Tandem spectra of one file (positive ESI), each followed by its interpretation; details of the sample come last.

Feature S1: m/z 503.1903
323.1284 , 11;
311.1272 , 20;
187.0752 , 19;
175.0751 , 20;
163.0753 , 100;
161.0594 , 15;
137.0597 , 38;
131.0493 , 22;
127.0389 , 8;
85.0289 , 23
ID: Ion formula C26H31O10+; adduct and structure open. Elutes at 3.9 min.
Annotated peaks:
  85.0289 C4H5O2+
  127.0389 C6H7O3+
  131.0493 C9H7O+
  137.0597 C8H9O2+
  161.0594 C10H9O2+
  163.0753 C10H11O2+
  175.0751 C11H11O2+
  187.0752 C12H11O2+
  311.1272 C19H19O4+
  323.1284 C20H19O4+

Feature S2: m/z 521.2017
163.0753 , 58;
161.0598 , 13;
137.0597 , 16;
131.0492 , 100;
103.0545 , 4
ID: Ion formula C26H33O11+; adduct and structure open. Elutes at 3.9 min.
Annotated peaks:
  103.0545 C8H7+
  131.0492 C9H7O+
  137.0597 C8H9O2+
  161.0598 C10H9O2+
  163.0753 C10H11O2+

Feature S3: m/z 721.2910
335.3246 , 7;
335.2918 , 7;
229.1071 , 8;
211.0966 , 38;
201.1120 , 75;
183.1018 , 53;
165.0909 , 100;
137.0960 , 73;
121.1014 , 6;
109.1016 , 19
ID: Best ion formula, uncertain: C32H49O18+. Elutes at 3.9 min.
Annotated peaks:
  109.1016 C8H13+
  121.1014 C9H13+
  137.0960 C9H13O+
  165.0909 C10H13O2+
  183.1018 C10H15O3+
  201.1120 C10H17O4+
  211.0966 C11H15O4+
  229.1071 C11H17O5+

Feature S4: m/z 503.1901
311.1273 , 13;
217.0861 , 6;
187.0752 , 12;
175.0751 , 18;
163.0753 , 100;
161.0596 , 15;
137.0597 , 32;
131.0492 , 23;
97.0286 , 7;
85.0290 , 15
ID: Ion formula C26H31O10+; adduct and structure open. Elutes at 3.9 min.
Annotated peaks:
  85.0290 C4H5O2+
  97.0286 C5H5O2+
  131.0492 C9H7O+
  137.0597 C8H9O2+
  161.0596 C10H9O2+
  163.0753 C10H11O2+
  175.0751 C11H11O2+
  187.0752 C12H11O2+
  217.0861 C13H13O3+
  311.1273 C19H19O4+

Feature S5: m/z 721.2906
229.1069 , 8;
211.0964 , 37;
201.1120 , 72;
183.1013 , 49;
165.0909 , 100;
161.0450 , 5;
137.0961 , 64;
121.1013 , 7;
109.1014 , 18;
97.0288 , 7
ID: Best ion formula, uncertain: C32H49O18+. Elutes at 3.9 min.
Annotated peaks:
  97.0288 C5H5O2+
  109.1014 C8H13+
  121.1013 C9H13+
  137.0961 C9H13O+
  161.0450 C6H9O5+
  165.0909 C10H13O2+
  183.1013 C10H15O3+
  201.1120 C10H17O4+
  211.0964 C11H15O4+
  229.1069 C11H17O5+

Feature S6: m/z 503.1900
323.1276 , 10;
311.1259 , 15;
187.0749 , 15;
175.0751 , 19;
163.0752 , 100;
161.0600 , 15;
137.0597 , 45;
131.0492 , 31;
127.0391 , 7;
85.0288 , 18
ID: Ion formula C26H31O10+; adduct and structure open. Elutes at 3.9 min.
Annotated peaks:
  85.0288 C4H5O2+
  127.0391 C6H7O3+
  131.0492 C9H7O+
  137.0597 C8H9O2+
  161.0600 C10H9O2+
  163.0752 C10H11O2+
  175.0751 C11H11O2+
  187.0749 C12H11O2+
  323.1276 C20H19O4+

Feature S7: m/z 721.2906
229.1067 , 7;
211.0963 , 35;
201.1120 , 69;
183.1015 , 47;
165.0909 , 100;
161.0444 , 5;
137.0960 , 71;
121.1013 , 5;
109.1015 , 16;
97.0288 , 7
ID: Best ion formula, uncertain: C32H49O18+. Elutes at 3.9 min.
Annotated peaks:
  97.0288 C5H5O2+
  109.1015 C8H13+
  121.1013 C9H13+
  137.0960 C9H13O+
  161.0444 C6H9O5+
  165.0909 C10H13O2+
  183.1015 C10H15O3+
  201.1120 C10H17O4+
  211.0963 C11H15O4+
  229.1067 C11H17O5+

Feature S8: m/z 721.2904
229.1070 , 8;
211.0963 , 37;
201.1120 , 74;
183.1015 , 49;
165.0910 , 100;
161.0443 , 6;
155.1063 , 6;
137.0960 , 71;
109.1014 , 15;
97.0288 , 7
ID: Best ion formula, uncertain: C32H49O18+. Elutes at 4.0 min.
Annotated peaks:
  97.0288 C5H5O2+
  109.1014 C8H13+
  137.0960 C9H13O+
  155.1063 C9H15O2+
  161.0443 C6H9O5+
  165.0910 C10H13O2+
  183.1015 C10H15O3+
  201.1120 C10H17O4+
  211.0963 C11H15O4+
  229.1070 C11H17O5+

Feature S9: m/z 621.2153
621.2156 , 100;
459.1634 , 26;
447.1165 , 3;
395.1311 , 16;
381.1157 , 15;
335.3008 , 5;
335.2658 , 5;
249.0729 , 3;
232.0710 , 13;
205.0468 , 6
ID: Ion C28H38NaO14+, likely [M+Na]+ of C28H38O14; structure open. Elutes at 4.0 min.
Ranked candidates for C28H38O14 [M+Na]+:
  COc1cc(C=CCO)cc(OC)c1OC(CO)C(O)c1cc(OC)c(OC2OC(CO)C(O)C(O)C2O)c(OC)c1: 0.44
  COc1cc(C(O)C(COC2OC(CO)C(O)C(O)C2O)Oc2c(OC)cc(CC=CO)cc2OC)cc(OC)c1O: 0.04
  COc1cc(OC(CO)C(O)c2cc(OC)c(OC3OC(CO)C(O)C(O)C3O)c(OC)c2)c(OC)cc1C=CCO: 0.04
  none of these: 0.48
Annotated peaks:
  205.0468 C9H10NaO4+
  232.0710 C11H13NaO4+•
  249.0729 C11H14NaO5+
  381.1157 C16H22NaO9+
  395.1311 C17H24NaO9+
  459.1634 C22H28NaO9+
  621.2156 precursor

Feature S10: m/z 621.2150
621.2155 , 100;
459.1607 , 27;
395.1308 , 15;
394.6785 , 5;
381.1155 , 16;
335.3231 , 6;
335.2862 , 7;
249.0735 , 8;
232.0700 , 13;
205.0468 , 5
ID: Ion C28H38NaO14+, likely [M+Na]+ of C28H38O14; structure open. Elutes at 4.0 min.
Ranked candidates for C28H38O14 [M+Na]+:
  COc1cc(C=CCO)cc(OC)c1OC(CO)C(O)c1cc(OC)c(OC2OC(CO)C(O)C(O)C2O)c(OC)c1: 0.44
  COc1cc(C(O)C(COC2OC(CO)C(O)C(O)C2O)Oc2c(OC)cc(CC=CO)cc2OC)cc(OC)c1O: 0.04
  COc1cc(OC(CO)C(O)c2cc(OC)c(OC3OC(CO)C(O)C(O)C3O)c(OC)c2)c(OC)cc1C=CCO: 0.04
  none of these: 0.48
Annotated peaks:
  205.0468 C9H10NaO4+
  232.0700 C11H13NaO4+•
  249.0735 C11H14NaO5+
  381.1155 C16H22NaO9+
  395.1308 C17H24NaO9+
  459.1607 C22H28NaO9+
  621.2155 precursor

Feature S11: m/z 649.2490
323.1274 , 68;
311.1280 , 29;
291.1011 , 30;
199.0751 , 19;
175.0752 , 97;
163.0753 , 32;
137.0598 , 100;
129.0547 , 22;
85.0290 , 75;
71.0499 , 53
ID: Ion formula C32H41O14+; adduct and structure open. Elutes at 4.0 min.
Annotated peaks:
  71.0499 C4H7O+
  85.0290 C4H5O2+
  129.0547 C6H9O3+
  137.0598 C8H9O2+
  163.0753 C10H11O2+
  175.0752 C11H11O2+
  199.0751 C13H11O2+
  291.1011 C19H15O3+
  311.1280 C19H19O4+
  323.1274 C20H19O4+

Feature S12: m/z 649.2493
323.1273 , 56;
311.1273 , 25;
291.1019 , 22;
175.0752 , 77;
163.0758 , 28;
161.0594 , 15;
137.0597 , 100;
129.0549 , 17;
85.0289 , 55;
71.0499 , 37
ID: Ion formula C32H41O14+; adduct and structure open. Elutes at 4.0 min.
Annotated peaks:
  71.0499 C4H7O+
  85.0289 C4H5O2+
  129.0549 C6H9O3+
  137.0597 C8H9O2+
  161.0594 C10H9O2+
  163.0758 C10H11O2+
  175.0752 C11H11O2+
  291.1019 C19H15O3+
  311.1273 C19H19O4+
  323.1273 C20H19O4+

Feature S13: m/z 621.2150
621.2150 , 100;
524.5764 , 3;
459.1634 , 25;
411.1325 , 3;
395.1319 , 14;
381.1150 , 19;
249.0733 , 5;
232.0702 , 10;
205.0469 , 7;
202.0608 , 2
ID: Ion C28H38NaO14+, likely [M+Na]+ of C28H38O14; structure open. Elutes at 4.0 min.
Ranked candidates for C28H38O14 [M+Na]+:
  COc1cc(C=CCO)cc(OC)c1OC(CO)C(O)c1cc(OC)c(OC2OC(CO)C(O)C(O)C2O)c(OC)c1: 0.44
  COc1cc(C(O)C(COC2OC(CO)C(O)C(O)C2O)Oc2c(OC)cc(CC=CO)cc2OC)cc(OC)c1O: 0.04
  COc1cc(OC(CO)C(O)c2cc(OC)c(OC3OC(CO)C(O)C(O)C3O)c(OC)c2)c(OC)cc1C=CCO: 0.04
  none of these: 0.48
Annotated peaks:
  205.0469 C9H10NaO4+
  232.0702 C11H13NaO4+•
  249.0733 C11H14NaO5+
  381.1150 C16H22NaO9+
  395.1319 C17H24NaO9+
  459.1634 C22H28NaO9+
  621.2150 precursor

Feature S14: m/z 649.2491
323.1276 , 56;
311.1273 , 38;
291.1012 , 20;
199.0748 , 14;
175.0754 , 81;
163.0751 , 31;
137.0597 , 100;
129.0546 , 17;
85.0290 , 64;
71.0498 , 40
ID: Ion formula C32H41O14+; adduct and structure open. Elutes at 4.1 min.
Annotated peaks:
  71.0498 C4H7O+
  85.0290 C4H5O2+
  129.0546 C6H9O3+
  137.0597 C8H9O2+
  163.0751 C10H11O2+
  175.0754 C11H11O2+
  199.0748 C13H11O2+
  291.1012 C19H15O3+
  311.1273 C19H19O4+
  323.1276 C20H19O4+

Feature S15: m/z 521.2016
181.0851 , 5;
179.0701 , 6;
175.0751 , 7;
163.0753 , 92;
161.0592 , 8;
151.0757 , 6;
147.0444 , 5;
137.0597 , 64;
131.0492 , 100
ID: Ion formula C26H33O11+; adduct and structure open. Elutes at 4.1 min.
Annotated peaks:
  131.0492 C9H7O+
  137.0597 C8H9O2+
  147.0444 C9H7O2+
  151.0757 C9H11O2+
  161.0592 C10H9O2+
  163.0753 C10H11O2+
  175.0751 C11H11O2+
  179.0701 C10H11O3+

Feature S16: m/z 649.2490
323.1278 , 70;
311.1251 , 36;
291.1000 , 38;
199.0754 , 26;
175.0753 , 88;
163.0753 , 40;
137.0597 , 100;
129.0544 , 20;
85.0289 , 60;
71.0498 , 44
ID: Ion formula C32H41O14+; adduct and structure open. Elutes at 4.1 min.
Annotated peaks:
  71.0498 C4H7O+
  85.0289 C4H5O2+
  129.0544 C6H9O3+
  137.0597 C8H9O2+
  163.0753 C10H11O2+
  175.0753 C11H11O2+
  199.0754 C13H11O2+
  323.1278 C20H19O4+

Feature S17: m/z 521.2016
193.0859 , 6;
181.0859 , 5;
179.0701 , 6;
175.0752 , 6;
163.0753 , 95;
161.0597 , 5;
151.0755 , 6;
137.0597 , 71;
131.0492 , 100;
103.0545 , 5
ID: Ion formula C26H33O11+; adduct and structure open. Elutes at 4.1 min.
Annotated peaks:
  103.0545 C8H7+
  131.0492 C9H7O+
  137.0597 C8H9O2+
  151.0755 C9H11O2+
  161.0597 C10H9O2+
  163.0753 C10H11O2+
  175.0752 C11H11O2+
  179.0701 C10H11O3+
  181.0859 C10H13O3+
  193.0859 C11H13O3+

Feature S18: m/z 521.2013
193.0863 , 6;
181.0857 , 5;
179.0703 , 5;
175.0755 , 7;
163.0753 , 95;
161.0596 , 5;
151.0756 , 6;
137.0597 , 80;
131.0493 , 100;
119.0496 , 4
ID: Ion formula C26H33O11+; adduct and structure open. Elutes at 4.1 min.
Annotated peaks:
  119.0496 C8H7O+
  131.0493 C9H7O+
  137.0597 C8H9O2+
  151.0756 C9H11O2+
  161.0596 C10H9O2+
  163.0753 C10H11O2+
  175.0755 C11H11O2+
  179.0703 C10H11O3+
  181.0857 C10H13O3+
  193.0863 C11H13O3+

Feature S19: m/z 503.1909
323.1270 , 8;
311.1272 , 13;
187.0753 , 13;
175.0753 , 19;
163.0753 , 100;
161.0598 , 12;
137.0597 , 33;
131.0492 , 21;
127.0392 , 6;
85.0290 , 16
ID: Ion formula C26H31O10+; adduct and structure open. Elutes at 4.1 min.
Annotated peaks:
  85.0290 C4H5O2+
  127.0392 C6H7O3+
  131.0492 C9H7O+
  137.0597 C8H9O2+
  161.0598 C10H9O2+
  163.0753 C10H11O2+
  175.0753 C11H11O2+
  187.0753 C12H11O2+
  311.1272 C19H19O4+
  323.1270 C20H19O4+

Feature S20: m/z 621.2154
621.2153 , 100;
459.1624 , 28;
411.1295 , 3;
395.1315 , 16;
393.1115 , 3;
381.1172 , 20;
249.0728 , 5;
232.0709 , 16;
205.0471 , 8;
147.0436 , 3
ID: Ion C28H38NaO14+, likely [M+Na]+ of C28H38O14; structure open. Elutes at 4.1 min.
Ranked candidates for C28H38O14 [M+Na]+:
  COc1cc(C=CCO)cc(OC)c1OC(CO)C(O)c1cc(OC)c(OC2OC(CO)C(O)C(O)C2O)c(OC)c1: 0.44
  COc1cc(C(O)C(COC2OC(CO)C(O)C(O)C2O)Oc2c(OC)cc(CC=CO)cc2OC)cc(OC)c1O: 0.04
  COc1cc(OC(CO)C(O)c2cc(OC)c(OC3OC(CO)C(O)C(O)C3O)c(OC)c2)c(OC)cc1C=CCO: 0.04
  none of these: 0.48
Annotated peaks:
  147.0436 C9H7O2+
  205.0471 C9H10NaO4+
  232.0709 C11H13NaO4+•
  249.0728 C11H14NaO5+
  395.1315 C17H24NaO9+
  411.1295 C19H23O10+
  459.1624 C22H28NaO9+
  621.2153 precursor

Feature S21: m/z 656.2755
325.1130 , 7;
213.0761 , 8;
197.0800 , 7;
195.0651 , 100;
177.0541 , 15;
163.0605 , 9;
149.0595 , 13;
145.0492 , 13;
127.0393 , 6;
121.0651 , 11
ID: Ion C27H46NO17+, likely [M+NH4]+ of C27H42O17; structure open. Elutes at 4.2 min.
Annotated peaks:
  121.0651 C8H9O+
  127.0393 C6H7O3+
  145.0492 C6H9O4+
  149.0595 C9H9O2+
  163.0605 C6H11O5+
  177.0541 C10H9O3+
  195.0651 C10H11O4+
  197.0800 C10H13O4+
  213.0761 C10H13O5+
  325.1130 C12H21O10+

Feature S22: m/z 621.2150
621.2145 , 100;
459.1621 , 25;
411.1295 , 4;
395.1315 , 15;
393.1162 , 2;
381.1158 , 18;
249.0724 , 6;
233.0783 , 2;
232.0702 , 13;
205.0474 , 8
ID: Ion C28H38NaO14+, likely [M+Na]+ of C28H38O14; structure open. Likely class: Lignan glycosides. Elutes at 4.2 min.
Ranked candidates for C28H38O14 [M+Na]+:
  COc1cc(C=CCO)cc(OC)c1OC(CO)C(O)c1cc(OC)c(OC2OC(CO)C(O)C(O)C2O)c(OC)c1: 0.44
  COc1cc(C(O)C(COC2OC(CO)C(O)C(O)C2O)Oc2c(OC)cc(CC=CO)cc2OC)cc(OC)c1O: 0.04
  COc1cc(OC(CO)C(O)c2cc(OC)c(OC3OC(CO)C(O)C(O)C3O)c(OC)c2)c(OC)cc1C=CCO: 0.04
  none of these: 0.48
Annotated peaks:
  205.0474 C9H10NaO4+
  232.0702 C11H13NaO4+•
  233.0783 C11H14NaO4+
  249.0724 C11H14NaO5+
  381.1158 C16H22NaO9+
  393.1162 C17H22NaO9+
  395.1315 C17H24NaO9+
  411.1295 C19H23O10+
  459.1621 C22H28NaO9+
  621.2145 precursor

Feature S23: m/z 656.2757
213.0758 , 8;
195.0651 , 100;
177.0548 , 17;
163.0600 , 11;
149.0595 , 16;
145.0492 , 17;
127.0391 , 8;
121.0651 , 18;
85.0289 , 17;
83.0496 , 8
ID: Ion C27H46NO17+, likely [M+NH4]+ of C27H42O17; structure open. Elutes at 4.2 min.
Annotated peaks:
  83.0496 C5H7O+
  85.0289 C4H5O2+
  121.0651 C8H9O+
  127.0391 C6H7O3+
  145.0492 C6H9O4+
  149.0595 C9H9O2+
  163.0600 C6H11O5+
  177.0548 C10H9O3+
  195.0651 C10H11O4+
  213.0758 C10H13O5+

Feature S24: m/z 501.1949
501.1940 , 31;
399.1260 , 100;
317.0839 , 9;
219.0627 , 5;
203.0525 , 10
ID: Ion C21H34NaO12+, likely [M+Na]+ of C21H34O12; structure open. Elutes at 4.2 min.
Ranked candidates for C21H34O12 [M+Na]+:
  Kanokoside B, CC(C)CC(=O)OC1OC=C(COC2OC(CO)C(O)C(O)C2O)C2CC(O)C(O)(CO)C12: 0.13
  none of these: 0.87
Annotated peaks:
  203.0525 C6H12NaO6+
  219.0627 C10H12NaO4+
  317.0839 C11H18NaO9+
  399.1260 C16H24NaO10+
  501.1940 precursor

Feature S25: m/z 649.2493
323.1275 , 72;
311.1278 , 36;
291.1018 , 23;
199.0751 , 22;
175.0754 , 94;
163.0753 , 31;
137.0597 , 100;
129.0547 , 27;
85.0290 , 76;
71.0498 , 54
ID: Ion formula C32H41O14+; adduct and structure open. Elutes at 4.2 min.
Annotated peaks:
  71.0498 C4H7O+
  85.0290 C4H5O2+
  129.0547 C6H9O3+
  137.0597 C8H9O2+
  163.0753 C10H11O2+
  175.0754 C11H11O2+
  199.0751 C13H11O2+
  291.1018 C19H15O3+
  311.1278 C19H19O4+
  323.1275 C20H19O4+

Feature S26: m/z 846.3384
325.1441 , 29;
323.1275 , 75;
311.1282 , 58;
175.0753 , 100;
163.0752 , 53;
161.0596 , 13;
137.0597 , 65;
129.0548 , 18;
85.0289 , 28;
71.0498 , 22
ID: Ion C38H56NO20+, likely [M+NH4]+ of C38H52O20; structure open. Elutes at 4.2 min.
Annotated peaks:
  71.0498 C4H7O+
  85.0289 C4H5O2+
  129.0548 C6H9O3+
  137.0597 C8H9O2+
  161.0596 C10H9O2+
  163.0752 C10H11O2+
  175.0753 C11H11O2+
  311.1282 C19H19O4+
  323.1275 C20H19O4+
  325.1441 C20H21O4+

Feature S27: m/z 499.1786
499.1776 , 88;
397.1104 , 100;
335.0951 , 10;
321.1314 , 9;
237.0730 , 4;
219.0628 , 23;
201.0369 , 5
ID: Ion C21H32NaO12+, likely [M+Na]+ of C21H32O12; structure open. Elutes at 4.2 min.
Ranked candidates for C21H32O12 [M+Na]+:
  CC(C)CC(=O)OC1OC=C(COC2OC(CO)C(O)C(=O)C2O)C2CC(O)C(O)(CO)C12 (in silico): 0.08
  Kanokoside A, CC(C)CC(=O)OC1OC=C(COC2OC(CO)C(O)C(O)C2O)C2C3OC3C(O)(CO)C12: 0.03
  none of these: 0.89
Annotated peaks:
  201.0369 C6H10NaO6+
  219.0628 C10H12NaO4+
  237.0730 C10H14NaO5+
  321.1314 C15H22NaO6+
  335.0951 C11H20NaO10+
  397.1104 C16H22NaO10+
  499.1776 precursor

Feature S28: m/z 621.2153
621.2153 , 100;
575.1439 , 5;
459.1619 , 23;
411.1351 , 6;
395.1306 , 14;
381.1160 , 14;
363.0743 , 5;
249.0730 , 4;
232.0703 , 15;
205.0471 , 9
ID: Ion C28H38NaO14+, likely [M+Na]+ of C28H38O14; structure open. Elutes at 4.2 min.
Ranked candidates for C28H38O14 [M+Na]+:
  COc1cc(C=CCO)cc(OC)c1OC(CO)C(O)c1cc(OC)c(OC2OC(CO)C(O)C(O)C2O)c(OC)c1: 0.44
  COc1cc(C(O)C(COC2OC(CO)C(O)C(O)C2O)Oc2c(OC)cc(CC=CO)cc2OC)cc(OC)c1O: 0.04
  COc1cc(OC(CO)C(O)c2cc(OC)c(OC3OC(CO)C(O)C(O)C3O)c(OC)c2)c(OC)cc1C=CCO: 0.04
  none of these: 0.48
Annotated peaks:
  205.0471 C9H10NaO4+
  232.0703 C11H13NaO4+•
  249.0730 C11H14NaO5+
  381.1160 C16H22NaO9+
  395.1306 C17H24NaO9+
  459.1619 C22H28NaO9+
  621.2153 precursor

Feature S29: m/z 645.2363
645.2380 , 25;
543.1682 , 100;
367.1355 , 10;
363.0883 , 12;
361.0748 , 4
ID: Ion C27H42NaO16+, likely [M+Na]+ of C27H42O16; structure open. Likely class: Prenol lipids. Elutes at 4.2 min.
Ranked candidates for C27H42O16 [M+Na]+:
  CC(C)CC(=O)OC1OC=C(COC2OC(COC3OC(CO)C(O)C(O)C3O)C(O)C(O)C2=O)C2CC(O)C(CO)C12 (in silico): 0.12
  CC(C)CC(=O)OC1OC=C(COC2OC(CO)C(O)C(=O)C2OC2OC(CO)C(O)C(O)C2O)C2CC(O)C(CO)C12 (in silico): 0.04
  none of these: 0.84
Annotated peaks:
  361.0748 C12H18NaO11+
  363.0883 C12H20NaO11+
  367.1355 C16H24NaO8+
  543.1682 C22H32NaO14+
  645.2380 precursor

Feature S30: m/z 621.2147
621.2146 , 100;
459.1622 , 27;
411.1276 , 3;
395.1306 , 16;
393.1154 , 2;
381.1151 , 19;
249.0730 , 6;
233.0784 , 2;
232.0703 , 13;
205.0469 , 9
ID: Ion C28H38NaO14+, likely [M+Na]+ of C28H38O14; structure open. Elutes at 4.3 min.
Ranked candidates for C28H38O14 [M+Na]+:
  COc1cc(C=CCO)cc(OC)c1OC(CO)C(O)c1cc(OC)c(OC2OC(CO)C(O)C(O)C2O)c(OC)c1: 0.44
  COc1cc(C(O)C(COC2OC(CO)C(O)C(O)C2O)Oc2c(OC)cc(CC=CO)cc2OC)cc(OC)c1O: 0.04
  COc1cc(OC(CO)C(O)c2cc(OC)c(OC3OC(CO)C(O)C(O)C3O)c(OC)c2)c(OC)cc1C=CCO: 0.04
  none of these: 0.48
Annotated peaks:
  205.0469 C9H10NaO4+
  232.0703 C11H13NaO4+•
  233.0784 C11H14NaO4+
  249.0730 C11H14NaO5+
  381.1151 C16H22NaO9+
  393.1154 C17H22NaO9+
  395.1306 C17H24NaO9+
  459.1622 C22H28NaO9+
  621.2146 precursor

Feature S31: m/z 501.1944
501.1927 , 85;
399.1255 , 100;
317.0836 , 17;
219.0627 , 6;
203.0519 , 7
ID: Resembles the [M+Na]+ spectrum of a known compound (CC(=O)OCC1(O)C(O)CC2C(COC3OC(CO)C(O)C(O)C3O)=COC(OC(=O)CC(C)C)C21, m/z 543.2048); the precursor differs by -C2H2O. Likely C21H34O12, observed as [M+Na]+. The formula is firmer than the structure. Elutes at 4.3 min.
Annotated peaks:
  203.0519 C6H12NaO6+
  219.0627 C10H12NaO4+
  399.1255 C16H24NaO10+
  501.1927 precursor

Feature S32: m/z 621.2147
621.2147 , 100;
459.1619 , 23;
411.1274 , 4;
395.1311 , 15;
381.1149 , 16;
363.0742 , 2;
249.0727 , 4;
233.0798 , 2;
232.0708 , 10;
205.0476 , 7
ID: Ion C28H38NaO14+, likely [M+Na]+ of C28H38O14; structure open. Likely class: Lignan glycosides. Elutes at 4.3 min.
Ranked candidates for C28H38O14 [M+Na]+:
  COc1cc(C=CCO)cc(OC)c1OC(CO)C(O)c1cc(OC)c(OC2OC(CO)C(O)C(O)C2O)c(OC)c1: 0.44
  COc1cc(C(O)C(COC2OC(CO)C(O)C(O)C2O)Oc2c(OC)cc(CC=CO)cc2OC)cc(OC)c1O: 0.04
  COc1cc(OC(CO)C(O)c2cc(OC)c(OC3OC(CO)C(O)C(O)C3O)c(OC)c2)c(OC)cc1C=CCO: 0.04
  none of these: 0.48
Annotated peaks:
  205.0476 C9H10NaO4+
  232.0708 C11H13NaO4+•
  233.0798 C11H14NaO4+
  249.0727 C11H14NaO5+
  381.1149 C16H22NaO9+
  395.1311 C17H24NaO9+
  459.1619 C22H28NaO9+
  621.2147 precursor

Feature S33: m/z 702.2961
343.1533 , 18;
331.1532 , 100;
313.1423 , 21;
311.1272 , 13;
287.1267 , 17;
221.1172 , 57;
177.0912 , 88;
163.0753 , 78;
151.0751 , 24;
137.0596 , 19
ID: Ion C32H48NO16+, likely [M+NH4]+ of C32H44O16; structure open. Likely class: 2-arylbenzofuran flavonoids. Elutes at 4.3 min.
Annotated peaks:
  137.0596 C8H9O2+
  151.0751 C9H11O2+
  163.0753 C10H11O2+
  177.0912 C11H13O2+
  221.1172 C13H17O3+
  287.1267 C17H19O4+
  311.1272 C19H19O4+
  313.1423 C19H21O4+
  331.1532 C19H23O5+
  343.1533 C20H23O5+

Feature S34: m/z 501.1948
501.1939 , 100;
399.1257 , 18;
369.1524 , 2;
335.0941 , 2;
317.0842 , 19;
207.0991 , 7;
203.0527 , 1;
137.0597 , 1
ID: Ion C21H34NaO12+, likely [M+Na]+ of C21H34O12; structure open. Elutes at 4.3 min.
Ranked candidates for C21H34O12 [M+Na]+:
  Kanokoside B, CC(C)CC(=O)OC1OC=C(COC2OC(CO)C(O)C(O)C2O)C2CC(O)C(O)(CO)C12: 0.13
  none of these: 0.87
Annotated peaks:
  137.0597 C8H9O2+
  203.0527 C6H12NaO6+
  207.0991 C10H16NaO3+
  317.0842 C11H18NaO9+
  335.0941 C11H20NaO10+
  369.1524 C16H26NaO8+
  399.1257 C16H24NaO10+
  501.1939 precursor

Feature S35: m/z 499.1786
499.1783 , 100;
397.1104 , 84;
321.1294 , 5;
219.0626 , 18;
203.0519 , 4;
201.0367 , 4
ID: Ion C21H32NaO12+, likely [M+Na]+ of C21H32O12; structure open. Elutes at 4.3 min.
Ranked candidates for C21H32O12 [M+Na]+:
  CC(C)CC(=O)OC1OC=C(COC2OC(CO)C(O)C(=O)C2O)C2CC(O)C(O)(CO)C12 (in silico): 0.08
  Kanokoside A, CC(C)CC(=O)OC1OC=C(COC2OC(CO)C(O)C(O)C2O)C2C3OC3C(O)(CO)C12: 0.03
  none of these: 0.89
Annotated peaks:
  201.0367 C6H10NaO6+
  203.0519 C6H12NaO6+
  219.0626 C10H12NaO4+
  397.1104 C16H22NaO10+
  499.1783 precursor

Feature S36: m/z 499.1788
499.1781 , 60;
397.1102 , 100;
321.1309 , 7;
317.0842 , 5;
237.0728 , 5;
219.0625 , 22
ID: Ion C21H32NaO12+, likely [M+Na]+ of C21H32O12; structure open. Likely class: Prenol lipids. Elutes at 4.3 min.
Ranked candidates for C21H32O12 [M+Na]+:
  CC(C)CC(=O)OC1OC=C(COC2OC(CO)C(O)C(=O)C2O)C2CC(O)C(O)(CO)C12 (in silico): 0.08
  Kanokoside A, CC(C)CC(=O)OC1OC=C(COC2OC(CO)C(O)C(O)C2O)C2C3OC3C(O)(CO)C12: 0.03
  none of these: 0.89
Annotated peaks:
  219.0625 C10H12NaO4+
  237.0728 C10H14NaO5+
  317.0842 C11H18NaO9+
  321.1309 C15H22NaO6+
  397.1102 C16H22NaO10+
  499.1781 precursor

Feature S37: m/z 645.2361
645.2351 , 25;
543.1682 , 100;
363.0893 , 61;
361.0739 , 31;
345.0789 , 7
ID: Ion C27H42NaO16+, likely [M+Na]+ of C27H42O16; structure open. Elutes at 4.3 min.
Ranked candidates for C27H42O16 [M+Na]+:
  CC(C)CC(=O)OC1OC=C(COC2OC(COC3OC(CO)C(O)C(O)C3O)C(O)C(O)C2=O)C2CC(O)C(CO)C12 (in silico): 0.12
  CC(C)CC(=O)OC1OC=C(COC2OC(CO)C(O)C(=O)C2OC2OC(CO)C(O)C(O)C2O)C2CC(O)C(CO)C12 (in silico): 0.04
  none of these: 0.84
Annotated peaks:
  345.0789 C12H18NaO10+
  361.0739 C12H18NaO11+
  363.0893 C12H20NaO11+
  543.1682 C22H32NaO14+
  645.2351 precursor

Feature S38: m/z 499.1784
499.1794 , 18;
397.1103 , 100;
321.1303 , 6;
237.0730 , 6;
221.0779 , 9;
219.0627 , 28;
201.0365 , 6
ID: Ion C21H32NaO12+, likely [M+Na]+ of C21H32O12; structure open. Likely class: Prenol lipids. Elutes at 4.4 min.
Ranked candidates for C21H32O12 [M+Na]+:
  CC(C)CC(=O)OC1OC=C(COC2OC(CO)C(O)C(=O)C2O)C2CC(O)C(O)(CO)C12 (in silico): 0.08
  Kanokoside A, CC(C)CC(=O)OC1OC=C(COC2OC(CO)C(O)C(O)C2O)C2C3OC3C(O)(CO)C12: 0.03
  none of these: 0.89
Annotated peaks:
  201.0365 C6H10NaO6+
  219.0627 C10H12NaO4+
  221.0779 C10H14NaO4+
  237.0730 C10H14NaO5+
  321.1303 C15H22NaO6+
  397.1103 C16H22NaO10+
  499.1794 precursor

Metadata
Organism or sample type: Valeriana officinalis
Acquired on: Orbitrap Fusion
Sample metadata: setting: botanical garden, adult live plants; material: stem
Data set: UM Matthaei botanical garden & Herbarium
